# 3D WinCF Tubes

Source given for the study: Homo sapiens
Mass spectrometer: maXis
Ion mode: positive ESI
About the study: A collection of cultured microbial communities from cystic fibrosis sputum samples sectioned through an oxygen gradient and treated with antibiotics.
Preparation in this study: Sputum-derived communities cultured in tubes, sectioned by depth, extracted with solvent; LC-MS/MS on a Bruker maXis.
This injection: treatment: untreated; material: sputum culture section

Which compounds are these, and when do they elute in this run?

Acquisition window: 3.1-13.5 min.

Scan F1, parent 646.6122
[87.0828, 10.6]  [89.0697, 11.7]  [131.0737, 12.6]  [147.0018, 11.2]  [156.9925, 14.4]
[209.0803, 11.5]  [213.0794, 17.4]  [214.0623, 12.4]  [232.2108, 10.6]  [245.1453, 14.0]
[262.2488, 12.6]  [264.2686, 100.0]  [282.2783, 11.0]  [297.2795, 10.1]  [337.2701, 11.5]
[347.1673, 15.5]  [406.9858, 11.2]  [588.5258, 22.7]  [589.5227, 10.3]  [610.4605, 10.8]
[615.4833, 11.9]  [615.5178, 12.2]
ceramide; Cer 18:1;O2/24:2; C42H79NO3; [M+H]+. Double-bond positions are not determined. Elutes at 11.2 min.

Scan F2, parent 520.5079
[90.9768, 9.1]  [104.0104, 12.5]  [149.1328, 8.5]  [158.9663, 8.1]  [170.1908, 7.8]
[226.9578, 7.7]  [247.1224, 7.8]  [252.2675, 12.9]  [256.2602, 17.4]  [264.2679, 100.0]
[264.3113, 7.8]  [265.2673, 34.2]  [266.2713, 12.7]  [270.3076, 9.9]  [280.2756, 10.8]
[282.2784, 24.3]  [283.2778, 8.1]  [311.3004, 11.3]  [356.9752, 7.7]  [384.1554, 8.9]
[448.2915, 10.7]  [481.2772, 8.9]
Cer 18:1;O2/16:0, C34H67NO3, [M+H-H2O]+; ceramide by its class-specific fragments. Elutes at 12.5 min.

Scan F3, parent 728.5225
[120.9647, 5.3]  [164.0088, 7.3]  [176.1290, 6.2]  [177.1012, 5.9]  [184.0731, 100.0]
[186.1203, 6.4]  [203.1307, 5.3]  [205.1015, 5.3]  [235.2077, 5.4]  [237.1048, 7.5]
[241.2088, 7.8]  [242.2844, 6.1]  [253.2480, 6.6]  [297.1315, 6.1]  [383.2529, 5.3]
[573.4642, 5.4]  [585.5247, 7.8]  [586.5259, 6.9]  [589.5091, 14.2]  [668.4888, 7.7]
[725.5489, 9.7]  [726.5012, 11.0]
Level 3: PC 32:3 | C40H74NO8P | [M+H]+. Sum composition; the individual chains are not resolved. Elutes at 9.5 min.

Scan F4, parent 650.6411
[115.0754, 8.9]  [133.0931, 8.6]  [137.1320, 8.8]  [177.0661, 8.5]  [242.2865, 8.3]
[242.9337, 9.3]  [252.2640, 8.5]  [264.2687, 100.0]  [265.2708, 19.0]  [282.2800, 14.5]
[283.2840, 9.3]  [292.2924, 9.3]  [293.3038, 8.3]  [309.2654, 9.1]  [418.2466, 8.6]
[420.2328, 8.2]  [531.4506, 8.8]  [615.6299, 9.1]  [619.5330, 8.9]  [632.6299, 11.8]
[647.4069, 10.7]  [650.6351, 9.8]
Lipid: Cer 18:1;O2/24:0 (C42H83NO3, [M+H]+). Elutes at 12.8 min.

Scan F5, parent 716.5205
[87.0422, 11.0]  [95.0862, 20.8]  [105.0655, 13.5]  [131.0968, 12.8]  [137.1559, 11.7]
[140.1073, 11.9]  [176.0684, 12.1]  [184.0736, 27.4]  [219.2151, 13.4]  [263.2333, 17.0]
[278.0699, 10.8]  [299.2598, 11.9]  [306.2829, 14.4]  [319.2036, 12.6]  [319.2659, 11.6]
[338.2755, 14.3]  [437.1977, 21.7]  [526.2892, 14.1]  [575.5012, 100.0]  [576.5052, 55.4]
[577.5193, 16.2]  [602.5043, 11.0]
The ion is C39H75NO8P+. Class: Glycerophospholipids. Estimated probability 0.99. Elutes at 7.4 min.

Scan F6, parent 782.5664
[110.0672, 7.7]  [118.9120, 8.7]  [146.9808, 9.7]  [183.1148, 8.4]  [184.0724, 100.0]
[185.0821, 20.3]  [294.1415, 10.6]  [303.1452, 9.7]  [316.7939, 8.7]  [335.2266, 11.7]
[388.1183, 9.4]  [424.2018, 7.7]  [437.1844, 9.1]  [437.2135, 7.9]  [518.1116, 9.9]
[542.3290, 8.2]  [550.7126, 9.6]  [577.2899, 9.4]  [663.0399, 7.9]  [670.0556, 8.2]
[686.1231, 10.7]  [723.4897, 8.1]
The ion is C42H82NNaO8P+. This ion alone may not settle the call. Estimated probability 0.94. Elutes at 6.4 min.

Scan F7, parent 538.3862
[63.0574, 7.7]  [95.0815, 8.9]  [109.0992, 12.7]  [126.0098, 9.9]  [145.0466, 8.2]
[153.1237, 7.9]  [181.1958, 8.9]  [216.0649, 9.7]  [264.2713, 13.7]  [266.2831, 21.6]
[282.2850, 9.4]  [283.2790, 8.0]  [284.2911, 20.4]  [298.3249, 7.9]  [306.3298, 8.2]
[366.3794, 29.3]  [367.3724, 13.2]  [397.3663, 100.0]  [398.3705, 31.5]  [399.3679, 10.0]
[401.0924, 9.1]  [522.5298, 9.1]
lysophosphatidylethanolamine; LPE 22:0; C27H56NO7P; [M+H]+. Elutes at 8.9 min.

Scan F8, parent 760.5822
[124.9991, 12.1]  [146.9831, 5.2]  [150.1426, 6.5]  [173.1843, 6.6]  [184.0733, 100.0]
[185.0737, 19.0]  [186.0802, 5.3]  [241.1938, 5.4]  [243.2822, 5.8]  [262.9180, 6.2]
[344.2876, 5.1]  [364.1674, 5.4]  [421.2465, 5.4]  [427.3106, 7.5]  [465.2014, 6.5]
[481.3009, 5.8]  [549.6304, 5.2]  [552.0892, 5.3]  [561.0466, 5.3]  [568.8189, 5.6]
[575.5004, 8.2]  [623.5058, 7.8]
Lipid PC 34:1 (C42H82NO8P, [M+H]+); chains and positions are not fixed. Estimated probability 0.96. Elutes at 7.1 min.

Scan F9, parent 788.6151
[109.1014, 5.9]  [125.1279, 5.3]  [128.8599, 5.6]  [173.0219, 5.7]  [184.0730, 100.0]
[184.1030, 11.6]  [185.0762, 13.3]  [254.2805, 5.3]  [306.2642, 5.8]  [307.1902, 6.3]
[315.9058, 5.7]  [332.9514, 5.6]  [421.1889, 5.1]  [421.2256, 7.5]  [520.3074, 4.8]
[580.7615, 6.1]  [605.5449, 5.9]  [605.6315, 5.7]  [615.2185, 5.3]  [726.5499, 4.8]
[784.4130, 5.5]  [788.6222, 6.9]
[M+H]+ of PC 36:1, C44H86NO8P (rule-based lipid annotation). Only the total of carbons and double bonds is known. Elutes at 7.2 min.

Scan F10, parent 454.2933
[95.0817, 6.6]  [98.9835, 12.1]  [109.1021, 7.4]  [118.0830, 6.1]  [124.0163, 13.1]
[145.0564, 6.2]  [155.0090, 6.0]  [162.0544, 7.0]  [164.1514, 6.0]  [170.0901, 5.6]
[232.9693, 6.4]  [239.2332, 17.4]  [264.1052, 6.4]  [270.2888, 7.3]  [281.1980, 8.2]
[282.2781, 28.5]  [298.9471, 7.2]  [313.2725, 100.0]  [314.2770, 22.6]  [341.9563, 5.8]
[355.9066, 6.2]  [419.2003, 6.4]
The ion is C21H45NO7P+. Class: Glycerophospholipids. Estimated probability 0.98. Elutes at 6.7 min.

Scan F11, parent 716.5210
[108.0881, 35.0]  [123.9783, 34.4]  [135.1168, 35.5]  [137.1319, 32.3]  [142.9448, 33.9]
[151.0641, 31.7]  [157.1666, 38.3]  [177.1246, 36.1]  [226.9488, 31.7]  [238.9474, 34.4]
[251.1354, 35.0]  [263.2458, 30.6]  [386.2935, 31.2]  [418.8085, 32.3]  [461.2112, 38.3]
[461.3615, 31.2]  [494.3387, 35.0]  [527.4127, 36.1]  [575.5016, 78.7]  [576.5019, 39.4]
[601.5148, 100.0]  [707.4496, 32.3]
Fragments are those of a phosphatidylethanolamine. Mass fits PE 34:2, C39H74NO8P, as [M+H]+. Elutes at 12.3 min.

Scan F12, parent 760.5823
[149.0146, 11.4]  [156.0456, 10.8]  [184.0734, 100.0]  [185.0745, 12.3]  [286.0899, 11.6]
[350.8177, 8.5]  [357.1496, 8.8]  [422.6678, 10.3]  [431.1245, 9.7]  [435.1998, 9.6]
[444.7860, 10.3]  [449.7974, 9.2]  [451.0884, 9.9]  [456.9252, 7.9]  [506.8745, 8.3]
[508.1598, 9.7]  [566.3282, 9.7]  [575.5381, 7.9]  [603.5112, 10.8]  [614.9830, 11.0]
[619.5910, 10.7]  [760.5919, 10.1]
PC 34:1, C42H82NO8P, [M+H]+; phosphatidylcholine by its class-specific fragments. Only the total of carbons and double bonds is known. Elutes at 6.6 min.
